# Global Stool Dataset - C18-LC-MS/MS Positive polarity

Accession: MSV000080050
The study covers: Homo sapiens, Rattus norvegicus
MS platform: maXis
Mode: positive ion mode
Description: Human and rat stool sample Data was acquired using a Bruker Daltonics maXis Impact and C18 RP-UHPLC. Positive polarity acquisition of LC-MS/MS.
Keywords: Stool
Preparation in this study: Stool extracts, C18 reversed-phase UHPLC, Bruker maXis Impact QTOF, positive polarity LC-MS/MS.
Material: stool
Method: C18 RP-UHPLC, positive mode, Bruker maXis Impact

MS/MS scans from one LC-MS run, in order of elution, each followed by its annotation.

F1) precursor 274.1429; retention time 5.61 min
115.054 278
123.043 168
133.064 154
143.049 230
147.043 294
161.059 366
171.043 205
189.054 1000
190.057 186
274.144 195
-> The ion is C16H20NO3+.
Peaks: 115.054 C9H7+; 123.043 C7H7O2+; 133.064 C9H9O+; 143.049 C10H7O+; 147.043 C9H7O2+; 161.059 C10H9O2+; 171.043 C11H7O2+; 189.054 C11H9O3+; 274.144 C16H20NO3+ precursor

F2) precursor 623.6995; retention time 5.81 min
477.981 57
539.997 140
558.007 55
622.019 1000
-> Not annotated.

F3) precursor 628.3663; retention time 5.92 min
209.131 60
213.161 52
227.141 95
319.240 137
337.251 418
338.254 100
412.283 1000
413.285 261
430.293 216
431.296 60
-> Ion C32H54NO11+, likely [M+H]+ of C32H53NO11; structure open. Class: Steroids and steroid derivatives.
Peaks: 209.131 C16H17+; 213.161 C16H21+; 227.141 C16H19O+; 319.240 C24H31+; 337.251 C24H33O+; 430.293 C26H40NO4+
Possible structures for C32H53NO11 [M+H]+ (probability): CC(CCC(=O)NCC(=O)O)C1CCC2C3C(O)CC4CC(OC5OC(CO)C(O)C(O)C5O)CCC4(C)C3CC(O)C12C (in silico) (18%); not listed (82%)

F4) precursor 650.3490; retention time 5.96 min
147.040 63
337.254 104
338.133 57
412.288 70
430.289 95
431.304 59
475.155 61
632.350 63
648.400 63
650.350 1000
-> Ion C32H53NNaO11+, likely [M+Na]+ of C32H53NO11; structure open. Class: Steroids and steroid derivatives. This ion alone may not settle the call.
Peaks: 147.040 C7H8NaO2+; 650.350 C32H53NNaO11+ precursor

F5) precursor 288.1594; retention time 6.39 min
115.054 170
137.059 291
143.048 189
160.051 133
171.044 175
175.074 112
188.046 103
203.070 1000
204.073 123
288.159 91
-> The ion is C17H22NO3+. Class: Phenols.
Peaks: 115.054 C9H7+; 137.059 C8H9O2+; 143.048 C10H7O+; 171.044 C11H7O2+; 175.074 C11H11O2+; 203.070 C12H11O3+; 288.159 C17H22NO3+ precursor

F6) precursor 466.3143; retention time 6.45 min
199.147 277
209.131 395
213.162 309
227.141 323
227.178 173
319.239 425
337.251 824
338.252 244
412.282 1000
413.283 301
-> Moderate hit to glycocholic acid, CC(CCC(=O)NCC(=O)O)C1CCC2C3C(O)CC4CC(O)CCC4(C)C3CC(O)C12C; C26H43NO6 as [M+H]+. The formula is firmer than the structure. Belongs to Lipids and lipid-like molecules > Steroids and steroid derivatives.
Peaks: 199.147 C15H19+; 209.131 C16H17+; 213.162 C16H21+; 227.141 C16H19O+; 227.178 C17H23+; 319.239 C24H31+; 337.251 C24H33O+; 412.282 C26H38NO3+

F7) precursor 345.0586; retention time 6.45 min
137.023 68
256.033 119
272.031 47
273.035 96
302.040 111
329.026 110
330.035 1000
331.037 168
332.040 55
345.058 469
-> The ion is C17H13O8+. Class: Flavonoids.
Peaks: 137.023 C7H5O3+; 273.035 C14H9O6+; 329.026 C16H9O8+; 345.058 C17H13O8+ precursor

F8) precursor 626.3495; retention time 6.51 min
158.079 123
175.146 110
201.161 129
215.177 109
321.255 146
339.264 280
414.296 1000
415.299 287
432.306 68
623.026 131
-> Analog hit: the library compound | CC(CCC(=O)O)C1CCC2C3CCC4CC(OC5OC(C(=O)O)C(O)C(O)C5O)CCC4(C)C3CC(O)C12C | [M+H]+ | delta +57.0215 | +C2H3NO. Formula C32H51NO11, [M+H]+. The formula is firmer than the structure.
Peaks: 175.146 C13H19+; 201.161 C15H21+; 215.177 C16H23+; 321.255 C24H33+; 339.264 C24H35O+

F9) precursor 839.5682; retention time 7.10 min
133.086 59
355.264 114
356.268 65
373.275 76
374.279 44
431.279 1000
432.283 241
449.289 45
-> The ion is C48H80NaO10+. Class: Steroids and steroid derivatives.
Peaks: 355.264 C24H35O2+; 373.275 C24H37O3+

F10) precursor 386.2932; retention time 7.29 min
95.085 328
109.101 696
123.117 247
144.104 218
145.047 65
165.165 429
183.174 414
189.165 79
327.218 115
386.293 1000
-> The ion is C21H40NO5+.
Peaks: 95.085 C7H11+; 109.101 C8H13+; 123.117 C9H15+; 145.047 C6H9O4+; 183.174 C12H23O+; 189.165 C14H21+; 327.218 C18H31O5+; 386.293 C21H40NO5+ precursor

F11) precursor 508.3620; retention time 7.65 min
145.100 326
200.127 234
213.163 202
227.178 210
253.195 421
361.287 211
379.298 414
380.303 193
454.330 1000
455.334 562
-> Ion C29H50NO6+, likely [M+H]+ of C29H49NO6; structure open. Class: Steroids and steroid derivatives.
Peaks: 145.100 C11H13+; 200.127 C10H18NO3+; 213.163 C16H21+; 227.178 C17H23+; 253.195 C19H25+; 361.287 C27H37+; 379.298 C27H39O+; 454.330 C29H44NO3+; 455.334 C26H47O6+
Possible structures for C29H49NO6 [M+H]+ (probability): CC(CCCC(C)C1CCC2C3C(O)CC4CC(O)CCC4(C)C3CC(O)C12C)C(=O)NCC(=O)O (in silico) (16%); not listed (84%)

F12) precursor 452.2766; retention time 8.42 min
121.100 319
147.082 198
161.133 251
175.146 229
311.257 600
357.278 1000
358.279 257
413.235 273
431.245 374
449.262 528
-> Level 3: LPE 16:1 | C21H42NO7P | [M+H]+.
Peaks: 121.100 C9H13+; 161.133 C12H17+; 175.146 C13H19+; 311.257 C19H35O3+

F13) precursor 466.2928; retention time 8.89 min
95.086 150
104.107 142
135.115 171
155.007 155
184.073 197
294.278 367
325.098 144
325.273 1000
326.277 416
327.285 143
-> The ion is C22H45NO7P+. Class: Glycerophospholipids.
Peaks: 95.086 C7H11+; 104.107 C5H14NO+; 135.115 C10H15+; 294.278 C19H36NO+; 325.273 C20H37O3+; 327.285 C20H39O3+

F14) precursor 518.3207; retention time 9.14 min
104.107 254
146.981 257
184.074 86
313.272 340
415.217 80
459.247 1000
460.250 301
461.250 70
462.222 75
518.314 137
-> [M+Na]+ of LPC 16:0, C24H50NO7P.
Peaks: 104.107 C5H14NO+; 146.981 C2H5NaO4P+; 313.272 C19H37O3+; 415.217 C19H37NaO6P+; 459.247 C21H41NaO7P+; 518.314 C24H50NNaO7P+ precursor

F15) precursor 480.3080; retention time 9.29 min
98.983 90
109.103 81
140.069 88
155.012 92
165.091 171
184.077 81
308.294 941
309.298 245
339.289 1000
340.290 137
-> The ion is C23H47NO7P+. Class: Glycerophospholipids.
Peaks: 98.983 H4O4P+; 140.069 C7H10NO2+; 165.091 C10H13O2+; 184.077 C12H10NO+; 308.294 C20H38NO+; 339.289 C21H39O3+

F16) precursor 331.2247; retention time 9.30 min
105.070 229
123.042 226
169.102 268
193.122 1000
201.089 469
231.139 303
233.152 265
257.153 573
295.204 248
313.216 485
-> Ion formula probably C21H31O3+.
Peaks: 105.070 C8H9+; 123.042 C7H7O2+; 169.102 C13H13+; 193.122 C12H17O2+; 201.089 C13H13O2+; 231.139 C15H19O2+; 233.152 C15H21O2+; 257.153 C17H21O2+; 295.204 C21H27O+; 313.216 C21H29O2+

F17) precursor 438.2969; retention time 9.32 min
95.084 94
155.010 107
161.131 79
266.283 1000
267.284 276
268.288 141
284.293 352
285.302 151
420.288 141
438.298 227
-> The ion is C21H45NO6P+.
Peaks: 95.084 C7H11+; 155.010 C3H8O5P+; 161.131 C12H17+; 266.283 C18H36N+; 284.293 C18H38NO+; 420.288 C21H43NO5P+; 438.298 C21H45NO6P+ precursor

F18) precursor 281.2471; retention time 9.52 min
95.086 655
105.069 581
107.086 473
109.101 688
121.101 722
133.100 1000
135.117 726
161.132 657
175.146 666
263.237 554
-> Ion formula probably C18H33O2+.
Peaks: 95.086 C7H11+; 105.069 C8H9+; 107.086 C8H11+; 109.101 C8H13+; 121.101 C9H13+; 133.100 C10H13+; 135.117 C10H15+; 263.237 C18H31O+

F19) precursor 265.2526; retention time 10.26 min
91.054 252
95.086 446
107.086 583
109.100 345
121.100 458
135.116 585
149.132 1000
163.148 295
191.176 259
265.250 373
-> Ion formula probably C18H33O+.
Peaks: 91.054 C7H7+; 95.086 C7H11+; 107.086 C8H11+; 109.100 C8H13+; 121.100 C9H13+; 135.116 C10H15+; 149.132 C11H17+; 163.148 C12H19+; 265.250 C18H33O+ precursor

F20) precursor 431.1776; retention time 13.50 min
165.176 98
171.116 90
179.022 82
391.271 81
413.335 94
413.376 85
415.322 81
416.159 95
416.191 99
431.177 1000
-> Not annotated.

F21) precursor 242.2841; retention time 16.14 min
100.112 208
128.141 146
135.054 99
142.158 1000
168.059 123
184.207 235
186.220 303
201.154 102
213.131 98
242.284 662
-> The ion is C16H36N+. Class: Organonitrogen compounds.
Peaks: 100.112 C6H14N+; 142.158 C9H20N+; 184.207 C12H26N+; 186.220 C12H28N+; 242.284 C16H36N+ precursor
